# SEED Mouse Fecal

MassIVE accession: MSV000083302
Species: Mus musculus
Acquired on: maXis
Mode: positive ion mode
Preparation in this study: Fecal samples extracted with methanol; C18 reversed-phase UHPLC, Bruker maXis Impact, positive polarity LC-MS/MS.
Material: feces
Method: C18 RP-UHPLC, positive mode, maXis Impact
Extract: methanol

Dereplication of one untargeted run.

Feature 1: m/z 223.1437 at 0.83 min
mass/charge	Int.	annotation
84.0806	103	C5H10N+
86.0980	46	C5H12N+
91.0556	45	C7H7+
103.0545	57	C8H7+
107.0491	999	C7H7O+
108.0525	67
120.0807	266	C8H10N+
121.0645	43	C8H9O+
130.0658	96	C9H8N+
132.0441	68
149.0589	62	C9H9O2+
158.0603	67
175.1210	38
206.1176	363	C12H16NO2+
The ion is C12H19N2O2+. Estimated probability 0.99.

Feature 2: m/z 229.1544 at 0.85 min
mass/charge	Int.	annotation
70.0664	999	C4H8N+
74.0596	158	C3H8NO+
84.0456	183	C4H6NO+
84.0817	298	C5H10N+
86.0974	235	C5H12N+
91.0546	136	C7H7+
110.0719	193
123.0777	75	C3H11N2O3+
130.0834	152
132.1036	78	C6H14NO2+
146.0637	82
147.1148	72
170.0610	170
229.1540	102	C11H21N2O3+ (precursor)
Likely formula C11H20N2O3 ([M+H]+, ion C11H21N2O3+). Likely class: Carboxylic acids and derivatives. Estimated probability 0.91.
Chance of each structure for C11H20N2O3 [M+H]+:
  Pro-ile, CCC(C)C(NC(=O)C1CCCN1)C(=O)O, p=0.11
  none of these, p=0.89

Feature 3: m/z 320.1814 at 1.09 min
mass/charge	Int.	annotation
70.0666	147	C4H8N+
74.0607	141	C3H8NO+
86.0969	370	C5H12N+
98.0580	205
102.0573	203
116.0704	999	C5H10NO2+
132.1025	176	C6H14NO2+
141.0668	134	C6H9N2O2+
143.0823	400	C6H11N2O2+
161.0913	291	C6H13N2O3+
171.0759	165	C7H11N2O3+
187.1443	130	C9H19N2O2+
189.0849	150
197.1262	126
Likely formula C13H25N3O6 ([M+H]+, ion C13H26N3O6+). Estimated probability 0.91.
